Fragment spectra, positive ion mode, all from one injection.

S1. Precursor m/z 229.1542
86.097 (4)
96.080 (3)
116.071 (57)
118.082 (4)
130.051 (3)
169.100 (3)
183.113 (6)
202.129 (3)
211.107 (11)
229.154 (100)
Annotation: C11H21N2O3+; most likely C11H20N2O3 as [M+H]+. No structure assigned. Likely class: Carboxylic acids and derivatives. Eluted at 1.6 min.
Possible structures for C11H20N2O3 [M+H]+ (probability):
- Leucylproline, CC(C)CC(N)C(=O)N1CCCC1C(=O)O: 0.30
- H-Ile-Pro-OH, CCC(C)C(N)C(=O)N1CCCC1C(=O)O: 0.15
- not listed: 0.55
Peaks:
- m/z 86.097 C5H12N+
- m/z 96.080 C6H10N+
- m/z 116.071 C5H10NO2+
- m/z 130.051 C5H8NO3+ (C6H13N lost)
- m/z 183.113 C9H15N2O2+ (C2H6O lost)
- m/z 229.154 precursor

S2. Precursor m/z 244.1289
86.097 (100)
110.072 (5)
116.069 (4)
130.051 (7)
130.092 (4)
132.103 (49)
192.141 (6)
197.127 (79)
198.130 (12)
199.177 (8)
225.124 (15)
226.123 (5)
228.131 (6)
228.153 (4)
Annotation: Ion formula C10H18N3O4+; adduct and structure open. Eluted at 2.3 min.
Peaks:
- m/z 86.097 C5H12N+
- m/z 110.072 C5H8N3+
- m/z 116.069 C5H10NO2+
- m/z 130.051 C5H8NO3+
- m/z 132.103 C6H14NO2+

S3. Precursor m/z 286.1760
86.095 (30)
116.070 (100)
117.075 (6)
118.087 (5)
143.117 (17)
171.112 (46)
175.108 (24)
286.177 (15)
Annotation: C13H24N3O4+; most likely C13H23N3O4 as [M+H]+. No structure assigned. Likely class: Carboxylic acids and derivatives. Eluted at 2.1 min.
Possible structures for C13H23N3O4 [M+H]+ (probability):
- Gly-Leu-Pro, CC(C)CC(NC(=O)CN)C(=O)N1CCCC1C(=O)O: 0.26
- Gly-Ile-Pro, CCC(C)C(NC(=O)CN)C(=O)N1CCCC1C(=O)O: 0.11
- CC(C)CC(N)C(=O)NCC(=O)N1CCCC1C(=O)O: 0.05
- not listed: 0.58
Peaks:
- m/z 86.095 C5H12N+
- m/z 116.070 C5H10NO2+
- m/z 118.087 C5H12NO2+
- m/z 143.117 C7H15N2O+
- m/z 171.112 C8H15N2O2+
- m/z 175.108 C7H15N2O3+
- m/z 286.177 precursor

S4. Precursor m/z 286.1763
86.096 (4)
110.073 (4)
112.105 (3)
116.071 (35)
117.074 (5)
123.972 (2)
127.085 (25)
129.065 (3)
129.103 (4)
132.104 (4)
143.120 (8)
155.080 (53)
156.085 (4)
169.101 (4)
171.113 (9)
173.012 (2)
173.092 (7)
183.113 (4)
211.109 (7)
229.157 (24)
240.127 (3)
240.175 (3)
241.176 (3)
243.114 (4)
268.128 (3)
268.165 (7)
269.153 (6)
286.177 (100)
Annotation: C13H24N3O4+; most likely C13H23N3O4 as [M+H]+. No structure assigned. Likely class: Polypeptides. Eluted at 1.4 min.
Possible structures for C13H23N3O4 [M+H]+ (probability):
- Gly-Pro-Ile, CCC(C)C(NC(=O)C1CCCN1C(=O)CN)C(=O)O: 0.20
- Gly-Pro-Leu, CC(C)CC(NC(=O)C1CCCN1C(=O)CN)C(=O)O: 0.17
- not listed: 0.63
Peaks:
- m/z 86.096 C5H12N+
- m/z 116.071 C5H10NO2+
- m/z 127.085 C6H11N2O+
- m/z 129.065 C5H9N2O2+
- m/z 129.103 C6H13N2O+
- m/z 155.080 C7H11N2O2+
- m/z 171.113 C8H15N2O2+
- m/z 173.092 C7H13N2O3+
- m/z 183.113 C9H15N2O2+
- m/z 211.109 C10H15N2O3+ (C3H9NO lost)
- m/z 229.157 C11H21N2O3+ (C2H3NO lost)
- m/z 268.165 C13H22N3O3+ (H2O lost)
- m/z 286.177 precursor

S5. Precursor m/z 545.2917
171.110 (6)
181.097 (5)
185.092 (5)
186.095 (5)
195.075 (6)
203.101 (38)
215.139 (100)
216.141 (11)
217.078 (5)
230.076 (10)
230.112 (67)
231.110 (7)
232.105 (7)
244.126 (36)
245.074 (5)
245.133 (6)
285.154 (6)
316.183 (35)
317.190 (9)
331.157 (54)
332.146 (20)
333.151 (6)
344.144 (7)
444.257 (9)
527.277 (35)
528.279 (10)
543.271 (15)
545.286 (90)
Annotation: C23H41N6O9+; most likely C23H40N6O9 as [M+H]+. No structure assigned. Eluted at 1.5 min.
Possible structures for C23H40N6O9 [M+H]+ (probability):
- CC(C)C(NC(=O)C1CCCN1C(=O)C(NC(=O)C(CCC(N)=O)NC(=O)C(N)C(C)O)C(C)O)C(=O)O (in silico): 0.11
- CCC(C)C(N)C(=O)NC(C(=O)NC(C(=O)NC(CC(N)=O)C(=O)N1CCCC1C(=O)O)C(C)O)C(C)O: 0.09
- not listed: 0.80
Peaks:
- m/z 181.097 C9H13N2O2+
- m/z 185.092 C8H13N2O3+
- m/z 215.139 C10H19N2O3+
- m/z 230.076 C8H12N3O5+
- m/z 230.112 C9H16N3O4+
- m/z 244.126 C5H18N5O6+
- m/z 317.190 C12H25N6O4+
- m/z 332.146 C13H22N3O7+
- m/z 527.277 C23H39N6O8+ (H2O lost)
- m/z 545.286 precursor

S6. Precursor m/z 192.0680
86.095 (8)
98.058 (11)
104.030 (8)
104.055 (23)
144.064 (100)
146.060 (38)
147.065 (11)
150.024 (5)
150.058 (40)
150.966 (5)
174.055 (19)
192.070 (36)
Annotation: [M+H]+, C7H13NO3S, CSCCC(NC(C)=O)C(=O)O, N-acetyl-dl-methionine [level 2]. Compound class: Organic acids and derivatives > Carboxylic acids and derivatives. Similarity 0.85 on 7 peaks. Eluted at 1.4 min.
Peaks:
- m/z 98.058 C5H8NO+ (C2H6O2S lost)
- m/z 144.064 C6H10NO3+ (CH4S lost)
- m/z 150.058 C5H12NO2S+ (C2H2O lost)
- m/z 192.070 precursor

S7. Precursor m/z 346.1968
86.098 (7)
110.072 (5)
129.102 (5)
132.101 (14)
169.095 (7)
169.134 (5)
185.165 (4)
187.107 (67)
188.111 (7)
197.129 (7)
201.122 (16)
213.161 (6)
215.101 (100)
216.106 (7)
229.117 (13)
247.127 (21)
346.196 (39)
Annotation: C15H28N3O6+; most likely C15H27N3O6 as [M+H]+. No structure assigned. Likely class: Polypeptides. Eluted at 2.2 min.
Peaks:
- m/z 86.098 C5H12N+
- m/z 129.102 C6H13N2O+
- m/z 132.101 C6H14NO2+
- m/z 169.095 C8H13N2O2+
- m/z 169.134 C9H17N2O+
- m/z 185.165 C10H21N2O+
- m/z 187.107 C8H15N2O3+
- m/z 197.129 C10H17N2O2+
- m/z 201.122 C9H17N2O3+
- m/z 213.161 C11H21N2O2+
- m/z 215.101 C9H15N2O4+
- m/z 229.117 C10H17N2O4+
- m/z 247.127 C10H19N2O5+ (C5H9NO lost)
- m/z 346.196 precursor

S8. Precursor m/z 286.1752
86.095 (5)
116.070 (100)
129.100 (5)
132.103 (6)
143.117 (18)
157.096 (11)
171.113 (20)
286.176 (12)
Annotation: C13H24N3O4+; most likely C13H23N3O4 as [M+H]+. No structure assigned. Eluted at 2.1 min.
Possible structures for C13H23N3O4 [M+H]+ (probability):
- Ala-Val-Pro, CC(N)C(=O)NC(C(=O)N1CCCC1C(=O)O)C(C)C: 0.05
- CC(C)CC(N)C(=O)NCC(=O)N1CCCC1C(=O)O: 0.05
- Gly-Leu-Pro, CC(C)CC(NC(=O)CN)C(=O)N1CCCC1C(=O)O: 0.04
- not listed: 0.86
Peaks:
- m/z 86.095 C5H12N+
- m/z 116.070 C5H10NO2+
- m/z 132.103 C6H14NO2+
- m/z 143.117 C7H15N2O+
- m/z 157.096 C7H13N2O2+
- m/z 171.113 C8H15N2O2+
- m/z 286.176 precursor

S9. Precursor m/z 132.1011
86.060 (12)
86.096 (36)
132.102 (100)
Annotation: Ion formula C6H14NO2+; adduct and structure open. Likely class: Carboxylic acids and derivatives. Possibly formed in the source. Eluted at 1.3 min.
Peaks:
- m/z 86.060 C4H8NO+ (C2H6O lost)
- m/z 86.096 C5H12N+ (CH2O2 lost)
- m/z 132.102 precursor

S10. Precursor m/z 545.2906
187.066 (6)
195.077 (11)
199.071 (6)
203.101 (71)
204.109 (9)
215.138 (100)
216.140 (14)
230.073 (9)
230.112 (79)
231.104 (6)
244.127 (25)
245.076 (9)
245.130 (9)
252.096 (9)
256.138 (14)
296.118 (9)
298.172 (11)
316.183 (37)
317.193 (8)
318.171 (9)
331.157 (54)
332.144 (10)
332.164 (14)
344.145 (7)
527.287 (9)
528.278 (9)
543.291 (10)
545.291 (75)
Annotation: C23H41N6O9+; most likely C23H40N6O9 as [M+H]+. No structure assigned. Eluted at 1.5 min.
Possible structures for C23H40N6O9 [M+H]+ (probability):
- CC(C)C(NC(=O)C1CCCN1C(=O)C(NC(=O)C(CCC(N)=O)NC(=O)C(N)C(C)O)C(C)O)C(=O)O (in silico): 0.11
- CCC(C)C(N)C(=O)NC(C(=O)NC(C(=O)NC(CC(N)=O)C(=O)N1CCCC1C(=O)O)C(C)O)C(C)O: 0.09
- not listed: 0.80
Peaks:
- m/z 195.077 C9H11N2O3+
- m/z 204.109 C6H14N5O3+
- m/z 215.138 C10H19N2O3+
- m/z 230.112 C9H16N3O4+
- m/z 298.172 C9H24N5O6+
- m/z 318.171 C18H24NO4+
- m/z 331.157 C8H23N6O8+
- m/z 332.164 C10H26N3O9+
- m/z 527.287 C23H39N6O8+ (H2O lost)
- m/z 545.291 precursor

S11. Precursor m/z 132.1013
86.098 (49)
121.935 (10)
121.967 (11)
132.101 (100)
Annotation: C6H14NO2+; most likely C6H13NO2 as [M+H]+. No structure assigned. Likely class: Carboxylic acids and derivatives. Eluted at 8.6 min.
Possible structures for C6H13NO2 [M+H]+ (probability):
- Isoleucine, CCC(C)C(N)C(=O)O: 0.30
- Leucine, CC(C)CC(N)C(=O)O: 0.05
- not listed: 0.65
Peaks:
- m/z 86.098 C5H12N+ (CH2O2 lost)
- m/z 132.101 precursor

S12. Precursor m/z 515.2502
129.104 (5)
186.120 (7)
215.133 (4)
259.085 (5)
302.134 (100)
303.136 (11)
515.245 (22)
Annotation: C21H35N6O9+; most likely C21H34N6O9 as [M+H]+. No structure assigned. Eluted at 1.1 min.
Possible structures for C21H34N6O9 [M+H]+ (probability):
- CC(C)C(NC(=O)C(N)CC(N)=O)C(=O)N1CCCC1C(=O)NCC(=O)NC(CCC(=O)O)C(=O)O (in silico): 0.13
- not listed: 0.87
Peaks:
- m/z 129.104 C6H13N2O+
- m/z 302.134 C12H20N3O6+
- m/z 515.245 precursor

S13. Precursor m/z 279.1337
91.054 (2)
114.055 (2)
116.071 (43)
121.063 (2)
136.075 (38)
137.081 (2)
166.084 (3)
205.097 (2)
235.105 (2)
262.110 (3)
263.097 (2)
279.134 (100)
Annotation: C14H18N2O4, [M+H]+: tyrosyl-proline or an isomer (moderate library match). NC(Cc1ccc(O)cc1)C(=O)N1CCCC1C(=O)O. Compound class: Carboxylic acids and derivatives. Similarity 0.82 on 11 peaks. Eluted at 0.9 min.
Peaks:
- m/z 91.054 C7H7+
- m/z 114.055 C5H8NO2+
- m/z 116.071 C5H10NO2+
- m/z 136.075 C8H10NO+
- m/z 262.110 C14H16NO4+ (NH3 lost)
- m/z 279.134 precursor

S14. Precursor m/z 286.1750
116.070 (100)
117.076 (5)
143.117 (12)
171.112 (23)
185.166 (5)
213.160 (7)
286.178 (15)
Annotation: C13H24N3O4+; most likely C13H23N3O4 as [M+H]+. No structure assigned. Eluted at 0.8 min.
Possible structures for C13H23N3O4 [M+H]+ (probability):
- Ala-Val-Pro, CC(N)C(=O)NC(C(=O)N1CCCC1C(=O)O)C(C)C: 0.05
- CC(C)CC(N)C(=O)NCC(=O)N1CCCC1C(=O)O: 0.05
- Gly-Leu-Pro, CC(C)CC(NC(=O)CN)C(=O)N1CCCC1C(=O)O: 0.04
- not listed: 0.86
Peaks:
- m/z 116.070 C5H10NO2+
- m/z 143.117 C7H15N2O+
- m/z 171.112 C8H15N2O2+
- m/z 185.166 C10H21N2O+
- m/z 213.160 C11H21N2O2+ (C2H3NO2 lost)
- m/z 286.178 precursor

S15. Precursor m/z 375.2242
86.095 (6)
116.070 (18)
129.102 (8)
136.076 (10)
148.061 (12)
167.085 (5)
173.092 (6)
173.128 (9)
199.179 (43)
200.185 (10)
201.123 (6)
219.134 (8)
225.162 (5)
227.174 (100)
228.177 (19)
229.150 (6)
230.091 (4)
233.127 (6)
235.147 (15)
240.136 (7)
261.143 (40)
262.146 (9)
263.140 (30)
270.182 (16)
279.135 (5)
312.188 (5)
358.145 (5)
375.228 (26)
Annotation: C16H31N4O6+; most likely C16H30N4O6 as [M+H]+. No structure assigned. Eluted at 1.9 min.
Peaks:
- m/z 86.095 C5H12N+
- m/z 116.070 C5H10NO2+
- m/z 129.102 C6H13N2O+
- m/z 136.076 C8H10NO+
- m/z 148.061 C5H10NO4+
- m/z 167.085 C13H11+
- m/z 173.092 C7H13N2O3+
- m/z 173.128 C8H17N2O2+
- m/z 199.179 C11H23N2O+
- m/z 201.123 C9H17N2O3+
- m/z 219.134 C9H19N2O4+
- m/z 225.162 C12H21N2O2+
- m/z 227.174 C12H23N2O2+
- m/z 233.127 C13H17N2O2+
- m/z 261.143 C11H21N2O5+
- m/z 263.140 C14H19N2O3+
- m/z 270.182 C13H24N3O3+
- m/z 279.135 C14H19N2O4+ (C2H12N2O2 lost)
- m/z 312.188 C15H26N3O4+ (CH5NO2 lost)

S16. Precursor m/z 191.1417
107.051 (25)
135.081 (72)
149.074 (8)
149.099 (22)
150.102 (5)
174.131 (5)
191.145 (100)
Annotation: Ion formula C13H19O+; adduct and structure open. Eluted at 5.0 min.
Peaks:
- m/z 107.051 C7H7O+ (C6H12 lost)
- m/z 135.081 C9H11O+ (C4H8 lost)
- m/z 191.145 precursor

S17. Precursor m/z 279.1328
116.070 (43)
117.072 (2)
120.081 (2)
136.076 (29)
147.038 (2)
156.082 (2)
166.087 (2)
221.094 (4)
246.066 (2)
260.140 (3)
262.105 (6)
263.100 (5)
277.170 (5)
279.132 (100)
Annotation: Formula C14H18N2O4, ion [M+H]+. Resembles tyrosyl-proline (NC(Cc1ccc(O)cc1)C(=O)N1CCCC1C(=O)O) but not peak for peak; possibly an isomer. (Organic acids and derivatives > Carboxylic acids and derivatives). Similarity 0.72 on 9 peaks. Eluted at 0.8 min.
Peaks:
- m/z 116.070 C5H10NO2+
- m/z 120.081 C8H10N+
- m/z 136.076 C8H10NO+
- m/z 147.038 C4H7N2O4+
- m/z 262.105 C14H16NO4+ (NH3 lost)
- m/z 279.132 precursor

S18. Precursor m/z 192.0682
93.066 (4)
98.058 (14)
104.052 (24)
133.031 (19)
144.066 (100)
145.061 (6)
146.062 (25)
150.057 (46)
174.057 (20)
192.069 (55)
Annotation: Neutral formula C7H13NO3S ([M+H]+); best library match N-acetyl-dl-methionine, SMILES CSCCC(NC(C)=O)C(=O)O. Could also be CCCC(=O)NC(CS)C(=O)O. (Carboxylic acids and derivatives). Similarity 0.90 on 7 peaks. Eluted at 1.5 min.
Peaks:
- m/z 98.058 C5H8NO+ (C2H6O2S lost)
- m/z 104.052 C4H10NS+ (C3H4O3 lost)
- m/z 133.031 C5H9O2S+ (C2H5NO lost)
- m/z 144.066 C6H10NO3+ (CH4S lost)
- m/z 146.062 C6H12NOS+ (CH2O2 lost)
- m/z 150.057 C5H12NO2S+ (C2H2O lost)
- m/z 174.057 C7H12NO2S+ (H2O lost)
- m/z 192.069 precursor

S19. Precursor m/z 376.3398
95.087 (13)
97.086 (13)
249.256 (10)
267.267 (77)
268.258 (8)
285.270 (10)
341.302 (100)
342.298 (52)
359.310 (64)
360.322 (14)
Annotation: Ion formula C21H46NO4+; adduct and structure open. Likely class: Glycerolipids. Eluted at 7.9 min.
Peaks:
- m/z 95.087 C7H11+
- m/z 249.256 C18H33+
- m/z 267.267 C18H35O+
- m/z 341.302 C21H41O3+ (H2O + NH3 lost)
- m/z 342.298 C20H40NO3+ (CH6O lost)

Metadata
Organism: Staphylococcus epidermidis
Acquired on: maXis
Medium: Tryptic Soy Broth
Material: bacterial culture supernatant extract
Extract: methanol
Setting: healthy human skin isolate
Project: Staphylococcus healthy skin isolates
